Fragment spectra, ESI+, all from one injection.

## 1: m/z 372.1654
  {113.0601, 0.279} <C6H9O2+>
  {203.1068, 0.241} <C13H15O2+ loss of C4H11NO6>
  {217.0864, 0.260}
  {231.1017, 0.389} <C14H15O3+ loss of C3H11NO5>
  {245.1179, 0.289} <C15H17O3+ loss of C2H9NO5>
  {249.1124, 0.288} <C14H17O4+ loss of C3H9NO4>
  {259.0971, 0.358} <C15H15O4+ loss of C2H11NO4>
  {277.1078, 0.489} <C15H17O5+ loss of C2H9NO3>
  {291.1232, 0.447} <C16H19O5+ loss of CH7NO3>
  {295.1183, 0.307} <C15H19O6+ loss of C2H7NO2>
  {305.1024, 0.429} <C16H17O6+ loss of CH9NO2>
  {309.1331, 0.482}
  {319.1180, 0.414} <C17H19O6+ loss of 2 H2O + NH3>
  {319.1545, 0.243}
  {323.1134, 0.464} <C16H19O7+ loss of CH7NO>
  {337.1285, 1.000} <C17H21O7+ loss of H2O + NH3>
  {337.1649, 0.298}
  {355.1393, 0.543} <C17H23O8+ loss of NH3>
The ion is C17H26NO8+. Estimated probability 1.00. Eluted at 295 s.

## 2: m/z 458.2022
  {285.1129, 0.586}
  {299.1284, 0.637} <C18H19O4+ loss of C3H13NO6>
  {303.1235, 0.491}
  {317.1023, 0.571}
  {317.1393, 0.636} <C18H21O5+ loss of C3H11NO5>
  {331.1180, 0.541} <C18H19O6+ loss of C3H13NO4>
  {345.1341, 0.871} <C19H21O6+ loss of C2H11NO4>
  {359.1495, 0.553} <C20H23O6+ loss of CH9NO4>
  {363.1071, 0.557}
  {363.1449, 0.698} <C19H23O7+ loss of C2H9NO3>
  {373.1303, 0.532} <C20H21O7+ loss of CH11NO3>
  {377.1223, 0.545}
  {377.1610, 0.728} <C20H25O7+ loss of CH7NO3>
  {391.1012, 0.604}
  {391.1407, 0.766} <C20H23O8+ loss of CH9NO2>
  {405.1568, 1.000} <C21H25O8+ loss of 2 H2O + NH3>
  {423.1258, 0.663}
  {423.1750, 0.959}
The ion is C21H32NO10+. Estimated probability 0.99. Eluted at 296 s.

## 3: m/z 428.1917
  {227.1066, 0.318} <C15H15O2+>
  {269.1177, 0.344} <C17H17O3+ loss of C3H13NO6>
  {273.1124, 0.325}
  {287.1283, 0.441} <C17H19O4+ loss of C3H11NO5>
  {301.1078, 0.333} <C17H17O5+ loss of C3H13NO4>
  {315.1232, 0.532} <C18H19O5+ loss of C2H11NO4>
  {329.1389, 0.361} <C19H21O5+ loss of CH9NO4>
  {333.1340, 0.515} <C18H21O6+ loss of C2H9NO3>
  {343.1180, 0.344} <C19H19O6+ loss of CH11NO3>
  {347.1495, 0.581} <C19H23O6+ loss of CH7NO3>
  {361.1291, 0.505} <C19H21O7+ loss of CH9NO2>
  {365.1227, 0.352}
  {365.1604, 0.340} <C19H25O7+ loss of CH5NO2>
  {375.1442, 0.633} <C20H23O7+ loss of 2 H2O + NH3>
  {379.1413, 0.452}
  {393.1156, 0.376}
  {393.1550, 1.000} <C20H25O8+ loss of H2O + NH3>
  {411.1720, 0.466}
Likely formula C20H26O9 ([M+NH4]+, ion C20H30NO9+). Estimated probability 0.97. Eluted at 297 s.

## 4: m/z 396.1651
  {125.0601, 0.404} <C7H9O2+>
  {286.1089, 0.361} <C16H16NO4+ loss of C3H10O4>
  {301.1082, 0.332} <C17H17O5+ loss of C2H9NO3>
  {315.1223, 0.442}
  {315.1599, 0.356}
  {318.1355, 0.417} <C17H20NO5+ loss of C2H6O3>
  {332.1146, 0.351} <C17H18NO6+ loss of C2H8O2>
  {333.1342, 0.547} <C18H21O6+ loss of CH5NO2>
  {336.1461, 0.318} <C17H22NO6+ loss of C2H4O2>
  {343.1549, 0.394}
  {346.1309, 0.380}
  {361.1286, 1.000} <C19H21O7+ loss of H2O + NH3>
  {361.1661, 0.712}
  {364.1392, 0.749} <C18H22NO7+ loss of CH4O>
  {378.1535, 0.518}
  {379.1403, 0.995} <C19H23O8+ loss of NH3>
  {379.1777, 0.523}
  {396.1668, 0.730} <precursor>
The ion is C19H26NO8+. Estimated probability 0.98. Eluted at 297 s.

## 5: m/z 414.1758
  {227.1068, 0.243} <C15H15O2+ loss of C4H13NO7>
  {231.1018, 0.251} <C14H15O3+ loss of C5H13NO6>
  {255.1022, 0.264} <C16H15O3+ loss of C3H13NO6>
  {259.0974, 0.287}
  {273.1129, 0.451} <C16H17O4+ loss of C3H11NO5>
  {287.1283, 0.255} <C17H19O4+ loss of C2H9NO5>
  {301.1077, 0.469} <C17H17O5+ loss of C2H11NO4>
  {315.1231, 0.291} <C18H19O5+ loss of CH9NO4>
  {319.1183, 0.620} <C17H19O6+ loss of C2H9NO3>
  {333.1340, 0.582} <C18H21O6+ loss of CH7NO3>
  {337.1291, 0.338} <C17H21O7+ loss of C2H7NO2>
  {347.1131, 0.519} <C18H19O7+ loss of CH9NO2>
  {351.1447, 0.441} <C18H23O7+ loss of CH5NO2>
  {361.1285, 0.479} <C19H21O7+ loss of 2 H2O + NH3>
  {361.1662, 0.291}
  {365.1249, 0.487} <C18H21O8+ loss of CH7NO>
  {379.1394, 1.000} <C19H23O8+ loss of H2O + NH3>
  {397.1489, 0.576}
Likely formula C19H24O9 ([M+NH4]+, ion C19H28NO9+). Estimated probability 0.98. Eluted at 299 s.

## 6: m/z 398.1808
  {131.0341, 0.207} <C5H7O4+>
  {229.1221, 0.208} <C15H17O2+ loss of C4H11NO6>
  {243.1022, 0.214}
  {257.1173, 0.282} <C16H17O3+ loss of C3H11NO5>
  {275.1282, 0.214} <C16H19O4+ loss of C3H9NO4>
  {285.1123, 0.312} <C17H17O4+ loss of C2H11NO4>
  {299.1285, 0.242} <C18H19O4+ loss of CH9NO4>
  {303.1234, 0.400} <C17H19O5+ loss of C2H9NO3>
  {317.1390, 0.458} <C18H21O5+ loss of CH7NO3>
  {320.1146, 0.194} <C16H18NO6+ loss of C3H10O2>
  {331.1182, 0.330} <C18H19O6+ loss of CH9NO2>
  {335.1497, 0.378} <C18H23O6+ loss of CH5NO2>
  {345.1336, 0.443} <C19H21O6+ loss of 2 H2O + NH3>
  {349.1305, 0.304}
  {363.1443, 1.000} <C19H23O7+ loss of H2O + NH3>
  {366.1193, 0.242}
  {381.1558, 0.681} <C19H25O8+ loss of NH3>
  {398.1764, 0.240}
The ion is C19H28NO8+. Estimated probability 1.00. Eluted at 301 s.

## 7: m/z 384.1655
  {243.1019, 0.326} <C15H15O3+ loss of C3H11NO5>
  {261.1127, 0.263} <C15H17O4+ loss of C3H9NO4>
  {271.0971, 0.260} <C16H15O4+ loss of C2H11NO4>
  {275.1282, 0.267} <C16H19O4+ loss of C2H7NO4>
  {289.1076, 0.413} <C16H17O5+ loss of C2H9NO3>
  {303.1232, 0.425} <C17H19O5+ loss of CH7NO3>
  {303.1592, 0.302}
  {317.1027, 0.298} <C17H17O6+ loss of CH9NO2>
  {321.1336, 0.507} <C17H21O6+ loss of CH5NO2>
  {331.1177, 0.373} <C18H19O6+ loss of 2 H2O + NH3>
  {331.1550, 0.318}
  {334.1302, 0.246} <C17H20NO6+ loss of CH6O2>
  {335.1103, 0.482}
  {349.1283, 1.000} <C18H21O7+ loss of H2O + NH3>
  {349.1659, 0.488}
  {352.1374, 0.295}
  {367.1393, 0.858} <C18H23O8+ loss of NH3>
  {384.1651, 0.305} <precursor>
The ion is C18H26NO8+. Estimated probability 1.00. Eluted at 301 s.

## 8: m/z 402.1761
  {86.0970, 0.772}
  {116.0710, 0.255}
  {117.0549, 0.437} <C5H9O3+>
  {144.0657, 0.398}
  {176.0919, 1.000} <C7H14NO4+>
  {199.1806, 0.380}
  {247.0966, 0.277}
  {261.1128, 0.322} <C15H17O4+ loss of C3H11NO5>
  {275.0917, 0.246} <C15H15O5+ loss of C3H13NO4>
  {289.1075, 0.445} <C16H17O5+ loss of C2H11NO4>
  {307.1181, 0.490} <C16H19O6+ loss of C2H9NO3>
  {321.1337, 0.368} <C17H21O6+ loss of CH7NO3>
  {335.1130, 0.416} <C17H19O7+ loss of CH9NO2>
  {339.1446, 0.308} <C17H23O7+ loss of CH5NO2>
  {349.1280, 0.361}
  {353.1240, 0.344} <C17H21O8+ loss of CH7NO>
  {367.1391, 0.650} <C18H23O8+ loss of H2O + NH3>
  {385.1484, 0.260}
The ion is C18H28NO9+. Estimated probability 1.00. Eluted at 301 s.

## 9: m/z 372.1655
  {189.0913, 0.201} <C12H13O2+ loss of C5H13NO6>
  {203.1067, 0.208} <C13H15O2+ loss of C4H11NO6>
  {217.0864, 0.273}
  {231.1017, 0.322} <C14H15O3+ loss of C3H11NO5>
  {245.0807, 0.202} <C14H13O4+ loss of C3H13NO4>
  {249.1121, 0.246} <C14H17O4+ loss of C3H9NO4>
  {259.0970, 0.321} <C15H15O4+ loss of C2H11NO4>
  {277.1076, 0.512} <C15H17O5+ loss of C2H9NO3>
  {291.1232, 0.465} <C16H19O5+ loss of CH7NO3>
  {295.1171, 0.280}
  {305.1024, 0.397} <C16H17O6+ loss of CH9NO2>
  {309.1338, 0.425} <C16H21O6+ loss of CH5NO2>
  {319.1180, 0.351} <C17H19O6+ loss of 2 H2O + NH3>
  {319.1548, 0.259}
  {323.1125, 0.444}
  {337.1284, 1.000} <C17H21O7+ loss of H2O + NH3>
  {337.1652, 0.255}
  {355.1391, 0.539} <C17H23O8+ loss of NH3>
Likely formula C17H22O8 ([M+NH4]+, ion C17H26NO8+). Estimated probability 0.97. Eluted at 302 s.

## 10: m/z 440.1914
  {253.1229, 0.308}
  {285.1132, 0.293}
  {299.1288, 0.434} <C18H19O4+ loss of C3H11NO5>
  {313.1440, 0.348} <C19H21O4+ loss of C2H9NO5>
  {327.1234, 0.524} <C19H19O5+ loss of C2H11NO4>
  {341.1389, 0.304} <C20H21O5+ loss of CH9NO4>
  {345.0971, 0.296} <C18H17O7+ loss of C3H13NO2>
  {345.1351, 0.557} <C19H21O6+ loss of C2H9NO3>
  {359.1505, 0.532} <C20H23O6+ loss of CH7NO3>
  {363.1460, 0.279} <C19H23O7+ loss of C2H7NO2>
  {373.1296, 0.514} <C20H21O7+ loss of CH9NO2>
  {377.1628, 0.390}
  {387.1429, 0.542}
  {391.1434, 0.519}
  {405.1160, 0.370}
  {405.1561, 1.000} <C21H25O8+ loss of H2O + NH3>
  {408.1723, 0.284}
  {423.1715, 0.829}
Likely formula C21H26O9 ([M+NH4]+, ion C21H30NO9+). Estimated probability 0.97. Eluted at 303 s.

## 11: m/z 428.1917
  {255.1015, 0.359}
  {273.1126, 0.390}
  {287.1279, 0.478} <C17H19O4+ loss of C3H11NO5>
  {301.1075, 0.391} <C17H17O5+ loss of C3H13NO4>
  {315.1231, 0.621} <C18H19O5+ loss of C2H11NO4>
  {319.1179, 0.345} <C17H19O6+ loss of C3H11NO3>
  {329.1387, 0.390} <C19H21O5+ loss of CH9NO4>
  {333.0973, 0.312} <C17H17O7+ loss of C3H13NO2>
  {333.1339, 0.538} <C18H21O6+ loss of C2H9NO3>
  {343.1179, 0.344} <C19H19O6+ loss of CH11NO3>
  {347.1492, 0.546} <C19H23O6+ loss of CH7NO3>
  {361.1286, 0.585} <C19H21O7+ loss of CH9NO2>
  {365.1604, 0.421} <C19H25O7+ loss of CH5NO2>
  {375.1440, 0.692} <C20H23O7+ loss of 2 H2O + NH3>
  {379.1406, 0.461} <C19H23O8+ loss of CH7NO>
  {393.1159, 0.396}
  {393.1548, 1.000} <C20H25O8+ loss of H2O + NH3>
  {411.1727, 0.516}
Likely formula C20H26O9 ([M+NH4]+, ion C20H30NO9+). Estimated probability 0.97. Eluted at 304 s.

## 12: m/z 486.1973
  {271.0970, 0.396}
  {285.1128, 0.478}
  {313.1073, 0.590}
  {327.1230, 0.543} <C19H19O5+ loss of C3H13NO6>
  {331.1185, 0.465}
  {341.1024, 0.468} <C19H17O6+ loss of C3H15NO5>
  {345.1339, 0.552} <C19H21O6+ loss of C3H11NO5>
  {355.1178, 0.467} <C20H19O6+ loss of C2H13NO5>
  {359.1125, 0.453}
  {373.1285, 0.828} <C20H21O7+ loss of C2H11NO4>
  {391.1403, 0.752} <C20H23O8+ loss of C2H9NO3>
  {401.1195, 0.474}
  {405.1579, 0.578}
  {419.1331, 0.893}
  {433.1441, 0.734}
  {437.1479, 0.625}
  {451.1603, 1.000} <C22H27O10+ loss of H2O + NH3>
  {469.1735, 0.448}
The ion is C22H32NO11+. Estimated probability 0.99. Eluted at 305 s.

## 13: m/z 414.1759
  {231.1017, 0.275} <C14H15O3+ loss of C5H13NO6>
  {255.1018, 0.320} <C16H15O3+ loss of C3H13NO6>
  {259.0974, 0.305}
  {273.1128, 0.470} <C16H17O4+ loss of C3H11NO5>
  {287.1284, 0.334} <C17H19O4+ loss of C2H9NO5>
  {291.1236, 0.286} <C16H19O5+ loss of C3H9NO4>
  {301.1079, 0.468} <C17H17O5+ loss of C2H11NO4>
  {315.1232, 0.292} <C18H19O5+ loss of CH9NO4>
  {319.1184, 0.590} <C17H19O6+ loss of C2H9NO3>
  {333.1339, 0.567} <C18H21O6+ loss of CH7NO3>
  {337.1293, 0.352} <C17H21O7+ loss of C2H7NO2>
  {347.1132, 0.570} <C18H19O7+ loss of CH9NO2>
  {351.1444, 0.495} <C18H23O7+ loss of CH5NO2>
  {361.1283, 0.545} <C19H21O7+ loss of 2 H2O + NH3>
  {365.1246, 0.498} <C18H21O8+ loss of CH7NO>
  {379.1392, 1.000} <C19H23O8+ loss of H2O + NH3>
  {379.1771, 0.294}
  {397.1485, 0.610}
Likely formula C19H24O9 ([M+NH4]+, ion C19H28NO9+). Estimated probability 0.96. Eluted at 305 s.

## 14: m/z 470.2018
  {99.0446, 0.298} <C5H7O2+>
  {143.0342, 0.305} <C6H7O4+>
  {155.0340, 0.542} <C7H7O4+>
  {173.0447, 1.000} <C7H9O5+>
  {215.0548, 0.755} <C9H11O6+>
  {247.0794, 0.246}
  {297.1123, 0.230}
  {315.1233, 0.223}
  {329.1389, 0.291} <C19H21O5+ loss of C3H11NO5>
  {357.1340, 0.358} <C20H21O6+ loss of C2H11NO4>
  {371.1494, 0.223} <C21H23O6+ loss of CH9NO4>
  {375.1454, 0.344} <C20H23O7+ loss of C2H9NO3>
  {389.1630, 0.374}
  {403.1438, 0.270}
  {417.1548, 0.373} <C22H25O8+ loss of 2 H2O + NH3>
  {421.1591, 0.212}
  {435.1700, 0.520}
  {453.1856, 0.245}
Likely formula C22H28O10 ([M+NH4]+, ion C22H32NO10+). Estimated probability 0.91. Eluted at 306 s.

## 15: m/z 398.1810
  {215.1069, 0.257} <C14H15O2+ loss of C5H13NO6>
  {229.1224, 0.266} <C15H17O2+ loss of C4H11NO6>
  {243.1019, 0.234}
  {257.1173, 0.334} <C16H17O3+ loss of C3H11NO5>
  {271.1334, 0.247} <C17H19O3+ loss of C2H9NO5>
  {285.1127, 0.326} <C17H17O4+ loss of C2H11NO4>
  {299.1284, 0.266} <C18H19O4+ loss of CH9NO4>
  {303.1235, 0.428} <C17H19O5+ loss of C2H9NO3>
  {317.1388, 0.523} <C18H21O5+ loss of CH7NO3>
  {321.1345, 0.236} <C17H21O6+ loss of C2H7NO2>
  {331.1185, 0.386} <C18H19O6+ loss of CH9NO2>
  {335.1497, 0.426} <C18H23O6+ loss of CH5NO2>
  {345.1336, 0.476} <C19H21O6+ loss of 2 H2O + NH3>
  {349.1300, 0.330} <C18H21O7+ loss of CH7NO>
  {363.1443, 1.000} <C19H23O7+ loss of H2O + NH3>
  {366.1128, 0.258}
  {381.1553, 0.792} <C19H25O8+ loss of NH3>
  {398.1760, 0.253}
Likely formula C19H24O8 ([M+NH4]+, ion C19H28NO8+). Estimated probability 0.97. Eluted at 306 s.

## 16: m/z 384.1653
  {243.1020, 0.374} <C15H15O3+ loss of C3H11NO5>
  {261.1128, 0.336} <C15H17O4+ loss of C3H9NO4>
  {271.0973, 0.283} <C16H15O4+ loss of C2H11NO4>
  {275.1284, 0.312} <C16H19O4+ loss of C2H7NO4>
  {289.1079, 0.527} <C16H17O5+ loss of C2H9NO3>
  {303.1235, 0.488} <C17H19O5+ loss of CH7NO3>
  {303.1595, 0.349}
  {317.1021, 0.319} <C17H17O6+ loss of CH9NO2>
  {321.1339, 0.559} <C17H21O6+ loss of CH5NO2>
  {331.1180, 0.310} <C18H19O6+ loss of 2 H2O + NH3>
  {331.1548, 0.448}
  {335.1128, 0.557} <C17H19O7+ loss of CH7NO>
  {349.1286, 1.000} <C18H21O7+ loss of H2O + NH3>
  {349.1660, 0.596}
  {352.1406, 0.350} <C17H22NO7+ loss of CH4O>
  {367.1396, 0.805} <C18H23O8+ loss of NH3>
  {367.1772, 0.321}
  {384.1658, 0.352} <precursor>
The ion is C18H26NO8+. Estimated probability 1.00. Eluted at 307 s.

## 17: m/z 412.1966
  {271.1332, 0.304} <C17H19O3+ loss of C3H11NO5>
  {299.1281, 0.353} <C18H19O4+ loss of C2H11NO4>
  {313.1437, 0.337} <C19H21O4+ loss of CH9NO4>
  {317.1022, 0.369} <C17H17O6+ loss of C3H13NO2>
  {317.1390, 0.407} <C18H21O5+ loss of C2H9NO3>
  {331.1174, 0.353}
  {331.1546, 0.578} <C19H23O5+ loss of CH7NO3>
  {345.1339, 0.329} <C19H21O6+ loss of CH9NO2>
  {349.1281, 0.440}
  {349.1661, 0.302} <C19H25O6+ loss of CH5NO2>
  {359.1493, 0.622} <C20H23O6+ loss of 2 H2O + NH3>
  {363.1085, 0.306}
  {363.1468, 0.308}
  {377.1221, 0.650}
  {377.1607, 1.000} <C20H25O7+ loss of H2O + NH3>
  {380.1292, 0.374}
  {395.1341, 0.567}
  {395.1720, 0.571} <C20H27O8+ loss of NH3>
Likely formula C20H26O8 ([M+NH4]+, ion C20H30NO8+). Estimated probability 0.97. Eluted at 307 s.

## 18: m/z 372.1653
  {189.0912, 0.289} <C12H13O2+ loss of C5H13NO6>
  {203.1068, 0.289} <C13H15O2+ loss of C4H11NO6>
  {217.0862, 0.312}
  {231.1017, 0.401} <C14H15O3+ loss of C3H11NO5>
  {249.1119, 0.317}
  {259.0970, 0.384} <C15H15O4+ loss of C2H11NO4>
  {277.1075, 0.666} <C15H17O5+ loss of C2H9NO3>
  {291.1231, 0.548} <C16H19O5+ loss of CH7NO3>
  {295.1172, 0.351}
  {298.2021, 0.266}
  {305.1023, 0.471} <C16H17O6+ loss of CH9NO2>
  {309.1331, 0.524}
  {319.1178, 0.397} <C17H19O6+ loss of 2 H2O + NH3>
  {319.1546, 0.313}
  {323.1121, 0.546}
  {337.1284, 1.000} <C17H21O7+ loss of H2O + NH3>
  {337.1649, 0.322}
  {355.1382, 0.588}
Likely formula C17H22O8 ([M+NH4]+, ion C17H26NO8+). Estimated probability 0.98. Eluted at 309 s.

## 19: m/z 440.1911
  {267.1023, 0.214}
  {281.1175, 0.227} <C18H17O3+ loss of C3H13NO6>
  {285.1128, 0.245}
  {299.1283, 0.292} <C18H19O4+ loss of C3H11NO5>
  {313.1074, 0.258} <C18H17O5+ loss of C3H13NO4>
  {313.1438, 0.241} <C19H21O4+ loss of C2H9NO5>
  {327.1232, 0.415} <C19H19O5+ loss of C2H11NO4>
  {341.1387, 0.251} <C20H21O5+ loss of CH9NO4>
  {345.1340, 0.437} <C19H21O6+ loss of C2H9NO3>
  {355.1181, 0.226} <C20H19O6+ loss of CH11NO3>
  {359.1495, 0.431} <C20H23O6+ loss of CH7NO3>
  {373.1296, 0.369} <C20H21O7+ loss of CH9NO2>
  {377.1631, 0.343}
  {387.1441, 0.560} <C21H23O7+ loss of 2 H2O + NH3>
  {391.1428, 0.372}
  {405.1560, 1.000} <C21H25O8+ loss of H2O + NH3>
  {408.1689, 0.216}
  {423.1691, 0.627}
Likely formula C21H26O9 ([M+NH4]+, ion C21H30NO9+). Estimated probability 0.92. Eluted at 309 s.

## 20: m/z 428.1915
  {255.1015, 0.344}
  {269.1175, 0.353} <C17H17O3+ loss of C3H13NO6>
  {273.1127, 0.400}
  {287.1280, 0.505} <C17H19O4+ loss of C3H11NO5>
  {301.1075, 0.358} <C17H17O5+ loss of C3H13NO4>
  {315.1230, 0.604} <C18H19O5+ loss of C2H11NO4>
  {329.1387, 0.326} <C19H21O5+ loss of CH9NO4>
  {333.1339, 0.549} <C18H21O6+ loss of C2H9NO3>
  {343.1179, 0.323} <C19H19O6+ loss of CH11NO3>
  {347.1494, 0.554} <C19H23O6+ loss of CH7NO3>
  {361.1287, 0.581} <C19H21O7+ loss of CH9NO2>
  {365.1605, 0.400} <C19H25O7+ loss of CH5NO2>
  {375.1438, 0.576}
  {379.1402, 0.464} <C19H23O8+ loss of CH7NO>
  {393.1160, 0.363}
  {393.1547, 1.000} <C20H25O8+ loss of H2O + NH3>
  {411.1694, 0.526}
  {428.1949, 0.352} <precursor>
Likely formula C20H26O9 ([M+NH4]+, ion C20H30NO9+). Estimated probability 0.98. Eluted at 310 s.

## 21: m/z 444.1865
  {117.0549, 1.000} <C5H9O3+>
  {161.0810, 0.095} <C7H13O4+>
  {243.1016, 0.060} <C15H15O3+>
  {271.0966, 0.067}
  {289.1076, 0.063}
  {303.1231, 0.078} <C17H19O5+ loss of C3H11NO5>
  {317.1021, 0.069} <C17H17O6+ loss of C3H13NO4>
  {331.1179, 0.108} <C18H19O6+ loss of C2H11NO4>
  {335.1126, 0.057}
  {345.1339, 0.057} <C19H21O6+ loss of CH9NO4>
  {349.1285, 0.117} <C18H21O7+ loss of C2H9NO3>
  {359.1125, 0.066}
  {363.1439, 0.090}
  {377.1232, 0.109} <C19H21O8+ loss of CH9NO2>
  {391.1380, 0.095}
  {395.1336, 0.087}
  {409.1472, 0.138}
  {427.1617, 0.057} <C20H27O10+ loss of NH3>
Likely formula C20H26O10 ([M+NH4]+, ion C20H30NO10+). Estimated probability 0.98. Eluted at 311 s.

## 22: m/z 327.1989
  {81.0705, 0.180} <C6H9+>
  {95.0860, 0.185} <C7H11+>
  {97.0112, 0.379} <C5H5S+>
  {111.0267, 0.361} <C6H7S+>
  {113.0424, 0.194} <C6H9S+>
  {119.0859, 0.189} <C9H11+>
  {131.0857, 0.223} <C10H11+ loss of C8H20O3S>
  {141.0370, 0.595} <C7H9OS+ loss of C11H22O2>
  {145.1013, 0.283} <C11H13+ loss of C7H18O3S>
  {171.0475, 0.206} <C8H11O2S+ loss of C10H20O>
  {173.0631, 0.229} <C8H13O2S+ loss of C10H18O>
  {201.1639, 0.191} <C15H21+ loss of C3H10O3S>
  {235.1519, 0.189} <C15H23S+ loss of C3H8O3>
  {241.1256, 0.193} <C13H21O2S+ loss of C5H10O>
  {249.1676, 0.192} <C16H25S+ loss of C2H6O3>
  {277.1637, 0.242} <C17H25OS+ loss of CH6O2>
  {309.1889, 0.368} <C18H29O2S+ loss of H2O>
  {327.1994, 1.000} <precursor>
The ion is C18H31O3S+. Estimated probability 0.95. Eluted at 313 s.

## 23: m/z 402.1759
  {201.0913, 0.333} <C13H13O2+>
  {219.1016, 0.388} <C13H15O3+ loss of C5H13NO6>
  {229.0863, 0.367}
  {247.0966, 0.421}
  {261.1127, 0.504} <C15H17O4+ loss of C3H11NO5>
  {275.0919, 0.398} <C15H15O5+ loss of C3H13NO4>
  {289.1075, 0.667} <C16H17O5+ loss of C2H11NO4>
  {293.1022, 0.348} <C15H17O6+ loss of C3H11NO3>
  {307.1179, 0.719} <C16H19O6+ loss of C2H9NO3>
  {317.1023, 0.361} <C17H17O6+ loss of CH11NO3>
  {321.1336, 0.486} <C17H21O6+ loss of CH7NO3>
  {325.1286, 0.392} <C16H21O7+ loss of C2H7NO2>
  {335.1128, 0.706} <C17H19O7+ loss of CH9NO2>
  {339.1444, 0.527} <C17H23O7+ loss of CH5NO2>
  {349.1282, 0.485}
  {353.1234, 0.625} <C17H21O8+ loss of CH7NO>
  {367.1390, 1.000} <C18H23O8+ loss of H2O + NH3>
  {385.1480, 0.384}
Likely formula C18H24O9 ([M+NH4]+, ion C18H28NO9+). Estimated probability 0.97. Eluted at 313 s.

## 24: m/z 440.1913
  {145.0861, 0.280} <C7H13O3+>
  {281.1181, 0.293} <C18H17O3+ loss of C3H13NO6>
  {285.1127, 0.320}
  {299.1285, 0.472} <C18H19O4+ loss of C3H11NO5>
  {313.1077, 0.272} <C18H17O5+ loss of C3H13NO4>
  {313.1444, 0.281} <C19H21O4+ loss of C2H9NO5>
  {327.1237, 0.512} <C19H19O5+ loss of C2H11NO4>
  {341.1387, 0.318} <C20H21O5+ loss of CH9NO4>
  {345.1347, 0.538} <C19H21O6+ loss of C2H9NO3>
  {359.1498, 0.600} <C20H23O6+ loss of CH7NO3>
  {363.1458, 0.352} <C19H23O7+ loss of C2H7NO2>
  {373.1292, 0.483} <C20H21O7+ loss of CH9NO2>
  {377.1619, 0.462}
  {387.1445, 0.496} <C21H23O7+ loss of 2 H2O + NH3>
  {391.1420, 0.554}
  {405.1160, 0.278}
  {405.1556, 1.000} <C21H25O8+ loss of H2O + NH3>
  {423.1703, 0.731}
The ion is C21H30NO9+. Estimated probability 0.99. Eluted at 315 s.

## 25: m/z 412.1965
  {82.0658, 0.483}
  {271.1339, 0.343} <C17H19O3+ loss of C3H11NO5>
  {299.1290, 0.375} <C18H19O4+ loss of C2H11NO4>
  {313.1444, 0.313} <C19H21O4+ loss of CH9NO4>
  {317.1031, 0.363} <C17H17O6+ loss of C3H13NO2>
  {317.1398, 0.424} <C18H21O5+ loss of C2H9NO3>
  {331.1555, 0.510} <C19H23O5+ loss of CH7NO3>
  {345.1353, 0.323} <C19H21O6+ loss of CH9NO2>
  {349.1293, 0.427} <C18H21O7+ loss of C2H9NO>
  {349.1665, 0.302} <C19H25O6+ loss of CH5NO2>
  {359.1505, 0.464} <C20H23O6+ loss of 2 H2O + NH3>
  {363.1092, 0.327}
  {363.1475, 0.336}
  {377.1226, 0.399}
  {377.1613, 1.000} <C20H25O7+ loss of H2O + NH3>
  {380.1313, 0.377}
  {395.1342, 0.392}
  {395.1728, 0.682}
The ion is C20H30NO8+. Estimated probability 1.00. Eluted at 315 s.

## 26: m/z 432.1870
  {217.0860, 0.468} <C13H13O3+>
  {241.1195, 0.488}
  {259.0969, 0.555}
  {273.1125, 0.469} <C16H17O4+ loss of C3H13NO6>
  {277.1075, 0.557}
  {287.0917, 0.484} <C16H15O5+ loss of C3H15NO5>
  {291.1228, 0.560} <C16H19O5+ loss of C3H11NO5>
  {305.1022, 0.669} <C16H17O6+ loss of C3H13NO4>
  {319.1180, 0.863} <C17H19O6+ loss of C2H11NO4>
  {323.1126, 0.460} <C16H19O7+ loss of C3H11NO3>
  {337.1285, 1.000} <C17H21O7+ loss of C2H9NO3>
  {347.1127, 0.648} <C18H19O7+ loss of CH11NO3>
  {351.1445, 0.512} <C18H23O7+ loss of CH7NO3>
  {365.1233, 0.898} <C18H21O8+ loss of CH9NO2>
  {369.1547, 0.451} <C18H25O8+ loss of CH5NO2>
  {379.1378, 0.573}
  {383.1345, 0.589} <C18H23O9+ loss of CH7NO>
  {397.1484, 0.838}
Likely formula C19H26O10 ([M+NH4]+, ion C19H30NO10+). Estimated probability 0.94. Eluted at 317 s.

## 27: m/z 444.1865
  {117.0550, 1.000} <C5H9O3+>
  {243.1016, 0.420} <C15H15O3+>
  {271.0967, 0.439}
  {285.1123, 0.370} <C17H17O4+ loss of C3H13NO6>
  {289.1073, 0.481}
  {303.1230, 0.474} <C17H19O5+ loss of C3H11NO5>
  {317.1019, 0.403}
  {331.1179, 0.755} <C18H19O6+ loss of C2H11NO4>
  {335.1125, 0.358}
  {349.1284, 0.740} <C18H21O7+ loss of C2H9NO3>
  {359.1124, 0.364}
  {363.1438, 0.558}
  {377.1230, 0.686}
  {381.1562, 0.445} <C19H25O8+ loss of CH5NO2>
  {391.1378, 0.541}
  {395.1330, 0.650}
  {409.1481, 0.924}
  {427.1589, 0.371}
Likely formula C20H26O10 ([M+NH4]+, ion C20H30NO10+). Estimated probability 0.99. Eluted at 317 s.

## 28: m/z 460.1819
  {217.0862, 0.485} <C13H13O3+>
  {231.1017, 0.467} <C14H15O3+>
  {273.1129, 0.492}
  {287.0919, 0.577}
  {301.1078, 0.516} <C17H17O5+ loss of C3H13NO6>
  {305.1025, 0.558}
  {315.1235, 0.519} <C18H19O5+ loss of C2H11NO6>
  {319.1181, 0.563} <C17H19O6+ loss of C3H11NO5>
  {333.0971, 0.602} <C17H17O7+ loss of C3H13NO4>
  {347.1125, 0.707}
  {347.1499, 0.562} <C19H23O6+ loss of CH7NO5>
  {365.1234, 1.000} <C18H21O8+ loss of C2H9NO3>
  {379.1391, 0.629} <C19H23O8+ loss of CH7NO3>
  {393.1127, 0.889}
  {397.1484, 0.479}
  {407.1768, 0.603}
  {411.1237, 0.591}
  {425.1366, 0.815}
Likely formula C20H26O11 ([M+NH4]+, ion C20H30NO11+). Estimated probability 0.94. Eluted at 318 s.

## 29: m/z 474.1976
  {117.0550, 0.615} <C5H9O3+>
  {273.1127, 0.630}
  {287.0918, 0.545}
  {301.1072, 0.752}
  {315.1233, 0.551} <C18H19O5+ loss of C3H13NO6>
  {319.1179, 0.706}
  {329.1022, 0.585} <C18H17O6+ loss of C3H15NO5>
  {333.1342, 0.615} <C18H21O6+ loss of C3H11NO5>
  {343.1175, 0.531}
  {347.1126, 0.729}
  {361.1285, 0.957} <C19H21O7+ loss of C2H11NO4>
  {379.1409, 1.000} <C19H23O8+ loss of C2H9NO3>
  {389.1183, 0.685}
  {393.1586, 0.562}
  {407.1338, 0.906} <C20H23O9+ loss of CH9NO2>
  {421.1458, 0.641}
  {425.1447, 0.652} <C20H25O10+ loss of CH7NO>
  {439.1603, 0.936} <C21H27O10+ loss of H2O + NH3>
Likely formula C21H28O11 ([M+NH4]+, ion C21H32NO11+). Estimated probability 0.91. Eluted at 318 s.

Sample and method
Source given for the study: environmental samples
Instrument: Q Exactive
Run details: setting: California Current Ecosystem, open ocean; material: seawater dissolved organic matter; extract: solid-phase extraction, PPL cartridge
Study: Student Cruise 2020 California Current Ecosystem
Tags: DOM, Ocean, CCE
